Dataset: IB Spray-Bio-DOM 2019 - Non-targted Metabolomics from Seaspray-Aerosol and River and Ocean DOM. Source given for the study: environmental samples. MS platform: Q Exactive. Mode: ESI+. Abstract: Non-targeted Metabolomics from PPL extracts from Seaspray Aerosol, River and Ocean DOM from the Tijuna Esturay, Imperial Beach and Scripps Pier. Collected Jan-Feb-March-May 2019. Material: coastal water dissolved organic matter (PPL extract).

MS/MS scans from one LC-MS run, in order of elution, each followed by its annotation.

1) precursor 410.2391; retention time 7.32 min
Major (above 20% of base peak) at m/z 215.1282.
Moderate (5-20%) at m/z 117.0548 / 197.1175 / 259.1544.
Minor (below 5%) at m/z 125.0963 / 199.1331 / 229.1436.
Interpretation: C18H36NO9+; most likely C18H32O9 as [M+NH4]+. No structure assigned.
Annotated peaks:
117.0548 = C5H9O3+
125.0963 = C8H13O+
197.1175 = C11H17O3+
199.1331 = C11H19O3+
215.1282 = C11H19O4+
229.1436 = C12H21O4+
259.1544 = C13H23O5+

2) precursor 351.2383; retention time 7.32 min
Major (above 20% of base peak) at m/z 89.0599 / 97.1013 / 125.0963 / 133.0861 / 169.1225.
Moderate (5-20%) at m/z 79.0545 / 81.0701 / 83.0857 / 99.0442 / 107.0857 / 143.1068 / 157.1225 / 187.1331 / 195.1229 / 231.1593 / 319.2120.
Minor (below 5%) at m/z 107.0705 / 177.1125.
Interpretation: C17H35O7+; most likely C17H34O7 as [M+H]+. No structure assigned. Class: Fatty Acyls.
Annotated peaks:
79.0545 = C6H7+
81.0701 = C6H9+
83.0857 = C6H11+
89.0599 = C4H9O2+
97.1013 = C7H13+
99.0442 = C5H7O2+
107.0705 = C4H11O3+
107.0857 = C8H11+
125.0963 = C8H13O+
143.1068 = C8H15O2+
157.1225 = C9H17O2+
169.1225 = C10H17O2+
177.1125 = C8H17O4+
187.1331 = C10H19O3+
195.1229 = C8H19O5+
231.1593 = C12H23O4+
319.2120 = C16H31O6+ (CH4O lost)

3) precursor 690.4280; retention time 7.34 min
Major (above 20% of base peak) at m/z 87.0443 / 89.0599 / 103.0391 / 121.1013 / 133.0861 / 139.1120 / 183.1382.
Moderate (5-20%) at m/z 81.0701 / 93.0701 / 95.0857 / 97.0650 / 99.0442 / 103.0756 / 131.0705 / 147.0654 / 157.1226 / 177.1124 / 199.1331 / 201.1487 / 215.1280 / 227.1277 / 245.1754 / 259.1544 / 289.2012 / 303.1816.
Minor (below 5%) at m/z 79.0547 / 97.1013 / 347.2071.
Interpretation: C31H64NO15+; most likely C31H60O15 as [M+NH4]+. No structure assigned.
Annotated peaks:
79.0547 = C6H7+
81.0701 = C6H9+
87.0443 = C4H7O2+
89.0599 = C4H9O2+
93.0701 = C7H9+
95.0857 = C7H11+
97.0650 = C6H9O+
97.1013 = C7H13+
99.0442 = C5H7O2+
103.0391 = C4H7O3+
103.0756 = C5H11O2+
121.1013 = C9H13+
131.0705 = C6H11O3+
139.1120 = C9H15O+
147.0654 = C6H11O4+
157.1226 = C9H17O2+
177.1124 = C8H17O4+
183.1382 = C11H19O2+
199.1331 = C11H19O3+
201.1487 = C11H21O3+
215.1280 = C11H19O4+
227.1277 = C12H19O4+
245.1754 = C13H25O4+
259.1544 = C13H23O5+
289.2012 = C15H29O5+
303.1816 = C15H27O6+
347.2071 = C17H31O7+

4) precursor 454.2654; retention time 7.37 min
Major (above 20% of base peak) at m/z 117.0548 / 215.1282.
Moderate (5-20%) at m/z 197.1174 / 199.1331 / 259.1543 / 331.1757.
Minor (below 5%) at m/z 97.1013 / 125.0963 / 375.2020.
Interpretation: C20H40NO10+; most likely C20H36O10 as [M+NH4]+. No structure assigned.
Annotated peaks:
97.1013 = C7H13+
117.0548 = C5H9O3+
125.0963 = C8H13O+
197.1174 = C11H17O3+
199.1331 = C11H19O3+
215.1282 = C11H19O4+
259.1543 = C13H23O5+
375.2020 = C18H31O8+ (C2H9NO2 lost)

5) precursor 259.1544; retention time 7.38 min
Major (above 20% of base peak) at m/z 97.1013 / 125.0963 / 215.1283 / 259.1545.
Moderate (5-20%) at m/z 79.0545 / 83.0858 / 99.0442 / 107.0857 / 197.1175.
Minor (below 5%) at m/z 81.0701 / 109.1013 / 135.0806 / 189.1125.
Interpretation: Ion formula C13H23O5+; adduct and structure open. Possibly formed in the source.
Annotated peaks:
79.0545 = C6H7+
81.0701 = C6H9+
83.0858 = C6H11+
97.1013 = C7H13+
99.0442 = C5H7O2+
107.0857 = C8H11+
109.1013 = C8H13+
125.0963 = C8H13O+
135.0806 = C9H11O+
189.1125 = C9H17O4+ (C4H6O lost)
197.1175 = C11H17O3+ (C2H6O2 lost)
215.1283 = C11H19O4+ (C2H4O lost)
259.1545 = C13H23O5+ precursor
